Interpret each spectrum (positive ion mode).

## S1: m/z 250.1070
- ++++ over 70%: 250.1072 [C13H16NO4+ precursor]
- ++ 10 to 30%: 176.0706 [C10H10NO2+] / 180.0654 [C9H10NO3+] / 206.0812 [C11H12NO3+] / 220.0969 [C12H14NO3+]
- + up to 10%: 132.0444 [C8H6NO+] / 136.0391 [C7H6NO2+] / 140.0706 [C7H10NO2+] / 146.0601 [C9H8NO+] / 147.0677 / 160.0756 [C10H10NO+] / 168.0655 [C8H10NO3+] / 174.0547 [C10H8NO2+] / 178.0860 [C10H12NO2+] / 190.0858 [C11H12NO2+] / 191.0939 / 205.0733 / 208.9436 / 218.0812 [C12H12NO3+] / 222.1122 [C12H16NO3+] / 232.0658 / 232.1049
Annotation: Composition C13H16NO4+; not identified further. RT = 2.9 min

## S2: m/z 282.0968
- ++++ over 70%: 282.0970 [C13H16NO6+ precursor]
- ++ 10 to 30%: 250.0707 [C12H12NO5+] / 264.0864 [C13H14NO5+]
- + up to 10%: 135.0440 [C8H7O2+] / 162.0553 [C9H8NO2+] / 163.0390 [C9H7O3+] / 176.0706 [C10H10NO2+] / 180.0657 [C9H10NO3+] / 190.0490 / 191.0340 [C10H7O4+] / 196.0605 [C9H10NO4+] / 204.0656 [C11H10NO3+] / 205.0730 / 206.0811 [C11H12NO3+] / 207.0493 / 207.0656 [C11H11O4+] / 208.0603 [C10H10NO4+] / 220.0967 [C12H14NO3+] / 222.0756 / 224.0552 [C10H10NO5+] / 232.0598 / 249.0632
Annotation: Composition C13H16NO6+; not identified further. RT = 2.9 min

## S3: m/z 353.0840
- ++++ over 70%: 353.0836 [C14H18NaO9+ precursor]
- +++ 30 to 70%: 155.0315 [C5H8NaO4+] / 191.0703 [C11H11O3+] / 195.0652 [C10H11O4+] / 221.0422 [C9H10NaO5+]
- ++ 10 to 30%: 114.0552 / 130.0500 / 133.0646 [C9H9O+] / 159.0446 [C10H7O2+] / 175.1483 / 177.0546 [C10H9O3+] / 272.0644
- + up to 10%: 85.0289 [C4H5O2+] / 91.0548 [C7H7+] / 129.9167 / 131.0494 [C9H7O+] / 191.0393 / 209.0812 [C11H13O4+] / 214.1322 / 221.1842 / 224.0905 / 321.0955
Annotation: Ion C14H18NaO9+, likely [M+Na]+ of C14H18O9; structure open. RT = 3.0 min

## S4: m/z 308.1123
- ++++ over 70%: 146.0601 [C9H8NO+]
- ++ 10 to 30%: 118.0654 [C8H8N+] / 264.0864 [C13H14NO5+] / 308.1127 [C15H18NO6+ precursor]
- + up to 10%: 85.0290 / 218.0814 / 234.0754 / 246.0762 / 290.0999
Annotation: Ion C15H18NO6+, likely [M+H]+ of C15H17NO6; structure open. RT = 3.0 min.
Chance of each structure for C15H17NO6 [M+H]+: 1-(1-b-Glucopyranosyl)-1H-indole-3-carbaldehyde, O=Cc1cn(C2OC(CO)C(O)C(O)C2O)c2ccccc12, p=0.49 | beta-glucosyl-8-hydroxyquinoline, OCC1OC(Oc2cccc3cccnc23)C(O)C(O)C1O, p=0.05 | not listed, p=0.46

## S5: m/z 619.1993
- ++++ over 70%: 619.1992 [C28H36NaO14+ precursor]
- ++ 10 to 30%: 205.0474 [C9H10NaO4+] / 381.1168 [C16H22NaO9+] / 395.1310 [C17H24NaO9+] / 457.1462
- + up to 10%: 102.9496 / 112.0528 / 185.0423 [C6H10NaO5+] / 201.1631 / 215.0684 [C11H12NaO3+] / 230.0556 [C11H11NaO4+•] / 231.0631 [C11H12NaO4+] / 249.0737 [C11H14NaO5+] / 277.0664 / 328.0732 [C21H12O4+•] / 365.1206 [C16H22NaO8+] / 393.1164 [C17H22NaO9+] / 394.1241 [C17H23NaO9+•] / 529.5729
Annotation: Ion C28H36NaO14+, likely [M+Na]+ of C28H36O14; structure open. RT = 3.4 min

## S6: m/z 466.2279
- ++++ over 70%: 217.1222 [C14H17O2+] / 235.1326 [C14H19O3+] / 253.1431
- +++ 30 to 70%: 97.0288 [C5H5O2+] / 121.0649 [C8H9O+]
- ++ 10 to 30%: 95.0859 [C7H11+] / 109.0649 [C7H9O+] / 139.0755 [C8H11O2+] / 147.1167 [C11H15+] / 171.1170 [C13H15+] / 175.1115 [C12H15O+] / 189.1272 [C13H17O+] / 193.1219 [C12H17O2+] / 199.1119 [C14H15O+] / 207.1378 [C13H19O2+] / 211.1324 / 229.1432 [C12H21O4+] / 271.1536 / 289.1647 [C14H25O6+]
- + up to 10%: 93.0705 [C7H9+] / 125.0599 [C7H9O2+] / 143.0703 [C7H11O3+]
Annotation: Ion C20H36NO11+, likely [M+NH4]+ of C20H32O11; structure open. RT = 3.4 min

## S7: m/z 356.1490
- ++++ over 70%: 356.1489 [C20H22NO5+ precursor]
- ++ 10 to 30%: 103.0545 [C8H7+] / 131.0492 [C9H7O+] / 208.0967 [C11H14NO3+]
- + up to 10%: 79.0549 [C6H7+] / 107.0495 [C7H7O+] / 149.0598 / 158.0601 [C10H8NO+] / 190.0865 [C11H12NO2+] / 338.1376 / 342.1324
Annotation: Ion C20H22NO5+, likely [M+H]+ of C20H21NO5; structure open. RT = 3.4 min

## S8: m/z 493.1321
- ++++ over 70%: 195.0652 [C10H11O4+]
- ++ 10 to 30%: 133.0649 [C9H9O+] / 177.0545 [C10H9O3+]
- + up to 10%: 105.0702 / 151.0389 [C8H7O3+] / 152.0424
Annotation: Composition C23H25O12+; not identified further. RT = 3.5 min

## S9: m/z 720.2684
- ++++ over 70%: 229.1222
- +++ 30 to 70%: 199.1118 [C14H15O+]
- ++ 10 to 30%: 201.1276 [C14H17O+] / 211.1119 [C15H15O+] / 247.1328
- + up to 10%: 121.0651 / 139.0756 [C8H11O2+] / 169.0493 / 173.1325 / 183.1168 / 208.0963 / 231.1378
Annotation: Formula only (level 4): C37H34FN9O6, [M+H]+. RT = 3.5 min

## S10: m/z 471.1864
- ++++ over 70%: 207.1379 [C13H19O2+]
- +++ 30 to 70%: 189.1273 [C13H17O+]
- ++ 10 to 30%: 97.0289 [C5H5O2+] / 123.0805 [C8H11O+] / 143.0340 [C6H7O4+] / 149.0963 [C10H13O+] / 151.0753 [C9H11O2+] / 161.1327 [C12H17+] / 165.1276 [C11H17O+] / 198.0286 / 202.0604 / 248.0653 / 421.0894 / 425.1194 / 453.1154
- + up to 10%: 95.0860 [C7H11+] / 105.0701 [C8H9+] / 125.0234 [C6H5O3+] / 161.0448 [C6H9O5+] / 171.1164 [C13H15+] / 230.0553 / 247.0415
Annotation: Composition C22H31O11+; not identified further. RT = 3.6 min

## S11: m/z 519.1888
- ++++ over 70%: 137.0597 [C8H9O2+]
- +++ 30 to 70%: 195.0651 / 289.0855 [C12H10FN6O2+] / 307.0961 [C12H12FN6O3+] / 321.1120 / 327.1223 [C12H16FN6O4+] / 339.1223 [C13H16FN6O4+]
- ++ 10 to 30%: 85.0290 [C4H5O2+] / 161.0596 [C10H9O2+] / 163.0752 / 165.0544 / 177.0545 / 191.0702 / 217.0856 / 261.0908 / 277.0857 / 279.1005 / 291.1006 [C12H12FN6O2+] / 309.1116 [C12H14FN6O3+] / 323.1272 [C13H16FN6O3+] / 357.1334 [C19H15N7O+•]
- + up to 10%: 175.0754 [C11H11O2+]
Annotation: Formula C25H23FN8O4 ([M+H]+), rings plus double bonds: 18. No structure assigned. RT = 3.7 min

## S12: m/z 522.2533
- ++++ over 70%: 161.1324 [C12H17+] / 207.1378 [C13H19O2+] / 221.1535 [C14H21O2+]
- +++ 30 to 70%: 107.0858 [C8H11+] / 165.0910 [C10H13O2+] / 239.1639 [C14H23O3+]
- ++ 10 to 30%: 105.0702 [C8H9+] / 119.0857 [C9H11+] / 121.1013 [C9H13+] / 127.0391 [C6H7O3+] / 148.0603 / 151.0753 [C9H11O2+] / 179.1431 [C12H19O+] / 189.1273 [C13H17O+]
- + up to 10%: 81.0704 [C6H9+] / 85.0289 [C4H5O2+] / 93.0702 [C7H9+] / 130.0500 / 135.1170 [C10H15+] / 147.1169 [C11H15+] / 155.0704 [C8H11O3+] / 203.1435 [C14H19O+]
Annotation: Ion C23H40NO12+, likely [M+NH4]+ of C23H36O12; structure open. RT = 3.7 min

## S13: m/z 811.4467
- ++++ over 70%: 85.0290 [C4H5O2+] / 187.1481 [C14H19+]
- +++ 30 to 70%: 129.0548 [C6H9O3+] / 201.1640 [C15H21+] / 203.1431 [C14H19O+]
- ++ 10 to 30%: 83.0496 [C5H7O+] / 95.0496 [C6H7O+] / 95.0861 [C7H11+] / 107.0859 [C8H11+] / 111.0442 [C6H7O2+] / 119.0857 [C9H11+] / 133.1010 [C10H13+] / 145.1013 [C11H13+] / 159.1166 [C12H15+] / 173.1327 [C13H17+] / 175.1483 [C13H19+] / 189.1283 [C13H17O+] / 199.1484 [C15H19+] / 213.1628 / 421.3107 [C29H41O2+] / 467.3162 [C30H43O4+] / 485.3271 [C30H45O5+]
Annotation: Ion C42H67O15+, likely [M+H]+ of C42H66O15; structure open. Class: Prenol lipids. RT = 3.8 min

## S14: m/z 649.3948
- ++++ over 70%: 85.0290 [C4H5O2+] / 187.1480 [C14H19+] / 201.1636 [C15H21+] / 203.1431 [C14H19O+]
- +++ 30 to 70%: 95.0860 [C7H11+] / 107.0862 [C8H11+] / 119.0857 [C9H11+] / 145.1012 [C11H13+] / 159.1167 [C12H15+] / 171.1168 [C13H15+] / 173.1322 [C13H17+] / 175.1475 / 199.1483 [C15H19+] / 467.3167 [C30H43O4+]
- ++ 10 to 30%: 133.1010 [C10H13+] / 147.1172 [C11H15+] / 161.1323 [C12H17+] / 185.1321 [C14H17+] / 189.1281 [C13H17O+] / 217.1589 [C15H21O+] / 421.3113 [C29H41O2+] / 449.3032
Annotation: Ion C36H57O10+, likely [M+H]+ of C36H56O10; structure open. RT = 3.8 min

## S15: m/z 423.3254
- ++++ over 70%: 187.1481 [C14H19+] / 248.0553
- ++ 10 to 30%: 95.0496 [C6H7O+] / 119.0857 [C9H11+] / 133.1012 [C10H13+] / 145.1012 [C11H13+] / 159.1169 [C12H15+] / 165.0548 / 173.1321 [C13H17+] / 199.1482 [C15H19+] / 201.1638 [C15H21+] / 213.1638 [C16H21+] / 292.0814 / 373.0680 / 405.0947 / 405.3152 [C29H41O+] / 423.3250 [C29H43O2+ precursor]
- + up to 10%: 95.0861 [C7H11+] / 107.0859 [C8H11+] / 131.0856 [C10H11+] / 189.1638 [C14H21+] / 231.1746 [C16H23O+]
Annotation: Composition C29H43O2+; not identified further. RT = 3.8 min

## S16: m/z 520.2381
- ++++ over 70%: 177.1273 [C12H17O+] / 195.1380 [C12H19O2+]
- +++ 30 to 70%: 223.1328 [C13H19O3+] / 237.1485 [C14H21O3+]
- ++ 10 to 30%: 135.1170 [C10H15+] / 137.0961 [C9H13O+] / 209.1536 [C13H21O2+] / 241.1434 [C13H21O4+] / 255.1589 [C14H23O4+]
- + up to 10%: 85.0289 [C4H5O2+] / 93.0704 [C7H9+] / 97.0289 [C5H5O2+] / 105.0188 / 107.0858 / 109.0284 [C6H5O2+] / 119.0856 [C9H11+] / 127.0391 [C6H7O3+] / 133.1013 [C10H13+] / 149.1324 [C11H17+] / 159.1168 [C12H15+] / 181.0860 [C10H13O3+] / 205.1221 [C13H17O2+]
Annotation: Ion C23H38NO12+, likely [M+NH4]+ of C23H34O12; structure open. RT = 3.9 min

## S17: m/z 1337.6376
- ++++ over 70%: 85.0290 [C4H5O2+] / 97.0289 [C5H5O2+] / 111.0443 [C6H7O2+]
- +++ 30 to 70%: 83.0497 [C5H7O+] / 115.0393 [C5H7O3+] / 129.0547 [C6H9O3+] / 225.0758 [C11H13O5+] / 279.1075 [C11H19O8+] / 451.3209 [C30H43O3+] / 469.3303
- ++ 10 to 30%: 133.1016 [C10H13+] / 159.1174 [C12H15+] / 187.1476 / 189.1635 [C14H21+] / 201.1638 [C15H21+] / 203.1801 [C15H23+] / 217.1596 [C15H21O+] / 235.1702 [C15H23O2+] / 243.0868 [C11H15O6+] / 405.3149 [C29H41O+] / 433.3110 [C30H41O2+] / 439.3215 [C29H43O3+]
Annotation: Composition C63H101O30+; not identified further. RT = 3.9 min

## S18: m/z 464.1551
- ++++ over 70%: 207.0652 [C11H11O4+]
- +++ 30 to 70%: 175.0389 [C10H7O3+] / 191.0339 [C10H7O4+] / 193.0497 [C10H9O4+] / 223.0600 [C11H11O5+]
- ++ 10 to 30%: 163.0392 [C9H7O3+] / 205.0496 [C11H9O4+]
- + up to 10%: 147.0439 [C9H7O2+] / 165.0545 / 173.0239 / 209.0447 [C10H9O5+] / 215.0307 / 219.0648 / 229.0475 / 230.0509 [C5H12NO9+] / 231.0520 / 291.0647 / 319.0609 [C19H11O5+] / 351.0884 / 379.0815 [C21H15O7+] / 397.0903 / 411.1074 [C22H19O8+]
Annotation: Ion C22H26NO10+, likely [M+NH4]+ of C22H22O10; structure open. RT = 4.1 min

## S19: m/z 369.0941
- ++++ over 70%: 369.0944 [C18H18NaO7+ precursor]
- ++ 10 to 30%: 162.0288 [C7H7NaO3+•] / 163.0366 [C7H8NaO3+] / 228.0394 [C11H9NaO4+•] / 325.1046 [C17H18NaO5+] / 351.0842 [C18H16NaO6+]
- + up to 10%: 147.0442 [C9H7O2+] / 175.0390 [C10H7O3+] / 189.0547 [C11H9O3+] / 193.0498 [C10H9O4+] / 207.0650 [C11H11O4+] / 229.0470 [C11H10NaO4+] / 246.0490 / 249.0902 [C15H14NaO2+] / 275.0683 [C16H12NaO3+] / 277.0851 [C16H14NaO3+] / 281.1147 [C16H18NaO3+] / 307.0940 [C17H16NaO4+] / 309.1120 / 319.0588 / 337.0686 [C17H14NaO6+] / 337.1068
Annotation: Ion C18H18NaO7+, likely [M+Na]+ of C18H18O7; structure open. RT = 4.1 min

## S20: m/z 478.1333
- ++++ over 70%: 237.0392 [C11H9O6+]
- +++ 30 to 70%: 207.0652 [C11H11O4+]
- ++ 10 to 30%: 175.0389 [C10H7O3+] / 191.0702 [C11H11O3+] / 193.0496 [C10H9O4+]
- + up to 10%: 147.0441 [C9H7O2+] / 177.0545 [C10H9O3+] / 205.0494 [C11H9O4+] / 209.0437 / 272.0893 / 333.0380 / 393.0595 / 397.1306 / 411.0643
Annotation: Ion C22H24NO11+, likely [M+NH4]+ of C22H20O11; structure open. RT = 4.2 min

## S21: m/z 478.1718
- ++++ over 70%: 191.0338 [C10H7O4+] / 207.0651 [C11H11O4+] / 223.0600 [C11H11O5+]
- +++ 30 to 70%: 205.0495 [C11H9O4+]
- ++ 10 to 30%: 163.0389 [C9H7O3+] / 173.0234 / 175.0389 [C10H7O3+] / 193.0495 [C10H9O4+] / 379.0810 [C21H15O7+]
- + up to 10%: 135.0441 [C8H7O2+] / 147.0440 [C9H7O2+] / 161.0230 / 165.0544 / 177.0546 / 181.0493 / 209.0441 [C10H9O5+] / 219.0653 / 319.0596 / 351.0855 / 361.0702 / 397.0891 / 411.1086
Annotation: Ion C23H28NO10+, likely [M+NH4]+ of C23H24O10; structure open. RT = 4.5 min

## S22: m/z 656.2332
- ++++ over 70%: 177.0546 [C10H9O3+]
- +++ 30 to 70%: 149.0597 [C9H9O2+] / 191.0703 [C11H11O3+] / 209.0808 [C11H13O4+]
- ++ 10 to 30%: 207.0652 [C11H11O4+]
- + up to 10%: 159.0447 / 175.0390 [C10H7O3+] / 193.0495 [C10H9O4+]
Annotation: Ion C33H38NO13+, likely [M+NH4]+ of C33H34O13; structure open. RT = 4.6 min

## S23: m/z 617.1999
- ++++ over 70%: 203.0677 [C10H12NaO3+] / 231.0626 [C11H12NaO4+]
- +++ 30 to 70%: 205.0495 [C11H9O4+] / 364.1280 [C20H21NaO5+•] / 365.1364 [C20H22NaO5+] / 409.1262 [C21H22NaO7+]
- ++ 10 to 30%: 191.0698 / 199.0365 [C10H8NaO3+] / 206.0572 [C11H10O4+•] / 207.0649 [C11H11O4+] / 229.0470 [C11H10NaO4+] / 335.0911 / 437.1205 [C22H22NaO8+] / 573.2091 [C31H34NaO9+]
- + up to 10%: 175.0732 [C9H12NaO2+] / 189.0548 [C11H9O3+] / 335.1259 [C19H20NaO4+] / 347.0549 [C20H11O6+] / 349.1048 [C19H18NaO5+] / 351.0862 [C20H15O6+] / 361.0685 [C19H14NaO6+] / 379.0784
Annotation: Ion C32H34NaO11+, likely [M+Na]+ of C32H34O11; structure open. RT = 5.1 min

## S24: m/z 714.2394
- ++++ over 70%: 193.0496 [C10H9O4+] / 207.0651 [C11H11O4+]
- +++ 30 to 70%: 161.0233 [C9H5O3+] / 221.0445 [C11H9O5+] / 377.0658 [C21H13O7+] / 395.0757 / 409.0915 [C22H17O8+]
- ++ 10 to 30%: 175.0387 [C10H7O3+] / 235.0599 [C12H11O5+] / 317.0447 / 349.0704 [C20H13O6+] / 363.0852 / 367.0804 / 427.1026 [C22H19O9+]
- + up to 10%: 133.0283 [C8H5O2+] / 147.0444 [C9H7O2+] / 165.0547 [C9H9O3+] / 177.0547 [C10H9O3+] / 205.0495 [C11H9O4+] / 233.0433 / 289.0501 / 583.1230
Annotation: Ion C35H40NO15+, likely [M+NH4]+ of C35H36O15; structure open. RT = 5.2 min

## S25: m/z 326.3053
- ++++ over 70%: 326.3053 [C20H40NO2+ precursor]
- +++ 30 to 70%: 309.2787 [C20H37O2+]
- ++ 10 to 30%: 81.0704 [C6H9+] / 83.0861 [C6H11+] / 95.0860 [C7H11+] / 97.1014 [C7H13+] / 109.1014 [C8H13+] / 121.1013 [C9H13+] / 135.1169 [C10H15+] / 308.2926
- + up to 10%: 79.0547 [C6H7+] / 93.0708 [C7H9+] / 107.0856 [C8H11+] / 149.1324 [C11H17+] / 309.0413
Annotation: Composition C20H40NO2+; not identified further. Class: Organonitrogen compounds. RT = 7.8 min

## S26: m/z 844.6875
- ++++ over 70%: 262.2530 [C18H32N+] / 664.6240 [C42H82NO4+]
- +++ 30 to 70%: 280.2638 [C18H34NO+]
- ++ 10 to 30%: 79.0549 [C6H7+] / 81.0705 [C6H9+] / 95.0862 [C7H11+] / 121.1013 [C9H13+] / 298.2739 [C18H36NO2+] / 646.6113 / 682.6326
- + up to 10%: 83.0863 [C6H11+] / 91.0548 [C7H7+] / 93.0706 [C7H9+] / 97.1015 [C7H13+] / 105.0706 [C8H9+] / 109.1014 [C8H13+] / 119.0859 [C9H11+] / 133.1012 [C10H13+] / 158.9640 / 245.2263 [C18H29+] / 263.2380 [C18H31O+] / 316.2852 [C18H38NO3+]
Annotation: Ion C48H94NO10+, likely [M+H]+ of C48H93NO10; structure open. Class: Sphingolipids. RT = 12.2 min

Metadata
Organism: Stachytarpheta cayennensis
Instrument: Q Exactive
Run details: extract: methanol-water (4:1); latitude and longitude as deposited: 21.64 N, 158.05 W; method: C18 reverse phase, positive mode, Q Exactive; material: plant
Dataset: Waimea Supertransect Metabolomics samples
